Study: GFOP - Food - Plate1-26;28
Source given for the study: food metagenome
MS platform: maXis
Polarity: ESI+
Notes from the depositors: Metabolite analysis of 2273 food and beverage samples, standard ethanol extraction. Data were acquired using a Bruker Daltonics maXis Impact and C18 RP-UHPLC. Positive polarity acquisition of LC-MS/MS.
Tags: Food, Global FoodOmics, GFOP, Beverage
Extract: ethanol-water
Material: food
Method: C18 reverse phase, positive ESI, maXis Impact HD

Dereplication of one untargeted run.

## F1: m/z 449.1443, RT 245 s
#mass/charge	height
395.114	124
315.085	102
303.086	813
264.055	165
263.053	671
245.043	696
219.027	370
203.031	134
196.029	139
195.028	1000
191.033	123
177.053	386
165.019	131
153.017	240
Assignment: Likely formula C22H24O10 ([M+H]+, ion C22H25O10+).

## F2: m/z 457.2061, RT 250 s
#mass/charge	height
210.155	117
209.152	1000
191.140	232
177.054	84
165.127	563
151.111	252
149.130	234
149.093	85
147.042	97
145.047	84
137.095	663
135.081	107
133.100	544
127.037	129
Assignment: Likely formula C22H32O10 ([M+H]+, ion C22H33O10+). Likely class: Fatty Acyls.
Chance of each structure for C22H32O10 [M+H]+: CC1=CC(=O)CC(C)(C)C1C=CC(C)OC1OC(COC(=O)CC(=O)O)C(O)C(O)C1O (in silico): 19%; not listed: 81%

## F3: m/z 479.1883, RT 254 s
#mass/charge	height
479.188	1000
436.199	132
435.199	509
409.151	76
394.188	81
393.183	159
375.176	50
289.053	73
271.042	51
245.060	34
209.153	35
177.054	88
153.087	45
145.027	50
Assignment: Peaks explained: 435.199 C21H32NaO8+, 393.183 C19H30NaO7+, 209.153 C13H21O2+, 177.054 C10H9O3+, 153.087 C7H14NaO2+, 145.027 C9H5O2+. Likely formula C22H32O10 ([M+Na]+, ion C22H32NaO10+).
Chance of each structure for C22H32O10 [M+Na]+: CC1=CC(=O)CC(C)(C)C1C=CC(C)OC1OC(COC(=O)CC(=O)O)C(O)C(O)C1O (in silico): 12%; not listed: 88%

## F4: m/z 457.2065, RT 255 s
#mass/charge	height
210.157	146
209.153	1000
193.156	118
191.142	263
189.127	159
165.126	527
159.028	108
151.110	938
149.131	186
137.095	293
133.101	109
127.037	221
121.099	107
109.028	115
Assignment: Main product ions: 209.153 C13H21O2+, 165.126 C11H17O+, 151.110 C10H15O+. Ion formula C22H33O10+; adduct and structure open.

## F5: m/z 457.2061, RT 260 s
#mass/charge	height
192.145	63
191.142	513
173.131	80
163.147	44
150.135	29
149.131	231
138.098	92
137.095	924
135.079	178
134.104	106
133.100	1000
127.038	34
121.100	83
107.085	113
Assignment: Assigned ions: 191.142 C13H19O+, 149.131 C11H17+, 137.095 C9H13O+, 135.079 C9H11O+, 133.100 C10H13+, 107.085 C8H11+. Ion formula C22H33O10+; adduct and structure open.

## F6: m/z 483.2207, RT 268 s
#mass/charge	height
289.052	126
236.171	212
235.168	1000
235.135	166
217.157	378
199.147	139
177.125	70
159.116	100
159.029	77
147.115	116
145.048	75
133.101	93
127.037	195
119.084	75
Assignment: Likely formula C24H34O10 ([M+H]+, ion C24H35O10+). Likely class: Prenol lipids.

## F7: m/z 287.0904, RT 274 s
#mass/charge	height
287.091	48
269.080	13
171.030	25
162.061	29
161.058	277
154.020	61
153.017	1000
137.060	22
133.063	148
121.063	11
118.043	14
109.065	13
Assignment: Main product ions: 161.058 C10H9O2+, 153.017 C7H5O4+. [M+H]+ of isosakuranetin (C16H14O5); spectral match. COc1ccc(C2CC(=O)c3c(O)cc(O)cc3O2)cc1

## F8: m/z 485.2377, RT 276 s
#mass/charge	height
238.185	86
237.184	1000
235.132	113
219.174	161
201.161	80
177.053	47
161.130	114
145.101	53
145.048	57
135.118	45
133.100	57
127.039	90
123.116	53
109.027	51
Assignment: Assigned ions: 237.184 C15H25O2+, 235.132 C14H19O3+, 219.174 C15H23O+, 201.161 C15H21+, 133.100 C10H13+, 127.039 C6H7O3+. Ion formula C24H37O10+; adduct and structure open.

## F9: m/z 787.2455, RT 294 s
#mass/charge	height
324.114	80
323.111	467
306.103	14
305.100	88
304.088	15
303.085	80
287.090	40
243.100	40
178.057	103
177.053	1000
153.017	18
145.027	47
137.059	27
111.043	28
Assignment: Ion formula C38H43O18+; adduct and structure open. Likely class: Flavonoids.

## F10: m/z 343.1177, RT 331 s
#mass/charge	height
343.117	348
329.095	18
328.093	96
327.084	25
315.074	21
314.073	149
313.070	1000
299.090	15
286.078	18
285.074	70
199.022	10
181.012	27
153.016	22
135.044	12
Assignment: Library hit: 6-Demethoxytangeretin; C19H18O6; [M+H]+; COc1ccc(-c2cc(=O)c3c(OC)cc(OC)c(OC)c3o2)cc1.

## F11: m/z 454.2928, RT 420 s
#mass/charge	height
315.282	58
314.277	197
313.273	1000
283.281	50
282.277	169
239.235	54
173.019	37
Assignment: Fragment formulas: 313.273 C19H37O3+, 282.277 C18H36NO+, 239.235 C16H31O+. Fragments are those of a lysophosphatidylethanolamine. Mass fits LPE 16:0, C21H44NO7P, as [M+H]+.

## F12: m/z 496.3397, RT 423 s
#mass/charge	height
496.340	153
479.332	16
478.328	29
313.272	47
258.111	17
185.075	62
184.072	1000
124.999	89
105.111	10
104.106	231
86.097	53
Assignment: LPC 16:0, C24H50NO7P, [M+H]+; lysophosphatidylcholine by its class-specific fragments.

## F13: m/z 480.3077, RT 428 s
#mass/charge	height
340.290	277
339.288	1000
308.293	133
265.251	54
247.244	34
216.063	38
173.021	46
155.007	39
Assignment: Main product ions: 339.288 C21H39O3+, 308.293 C20H38NO+. Level 3: LPE 18:1 | C23H46NO7P | [M+H]+. The chain is known only by its carbons and double bonds.

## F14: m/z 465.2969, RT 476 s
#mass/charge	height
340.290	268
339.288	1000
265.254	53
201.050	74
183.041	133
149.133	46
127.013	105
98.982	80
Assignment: Peaks explained: 339.288 C21H39O3+, 201.050 C5H14O6P+, 183.041 C5H12O5P+, 98.982 H4O4P+. Likely formula C23H45O7P ([M+H]+, ion C23H46O7P+).
Chance of each structure for C23H45O7P [M+H]+: CCCCCCCCC=CCCCCCCCC(=O)OCC(O)COP(=O)(O)OCC: 48%; CCCCCCCCC=CCCCCCCCC(=O)OCC(O)COP(=O)(OC)OC: 19%; not listed: 33%

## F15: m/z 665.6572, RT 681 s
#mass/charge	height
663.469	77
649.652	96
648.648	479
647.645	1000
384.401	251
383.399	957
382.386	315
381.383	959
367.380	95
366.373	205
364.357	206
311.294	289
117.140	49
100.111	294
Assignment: Likely formula C42H84N2O3 ([M+H]+, ion C42H85N2O3+). Likely class: Fatty Acyls.
Chance of each structure for C42H84N2O3 [M+H]+: CCCCCCCCCCCCCCCCCC(=O)NCCCCCCNC(=O)CCCCCCCCCCC(O)CCCCCC (in silico): 19%; not listed: 81%

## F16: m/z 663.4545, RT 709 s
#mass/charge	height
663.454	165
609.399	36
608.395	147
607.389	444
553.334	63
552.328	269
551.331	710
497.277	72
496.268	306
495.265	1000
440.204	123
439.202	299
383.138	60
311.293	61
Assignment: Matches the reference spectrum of Tris(2,4-di-tert-butylphenyl)phosphate. Formula C42H63O4P, ion [M+H]+, structure CC(C)(C)c1ccc(OP(=O)(Oc2ccc(C(C)(C)C)cc2C(C)(C)C)Oc2ccc(C(C)(C)C)cc2C(C)(C)C)c(C(C)(C)C)c1.
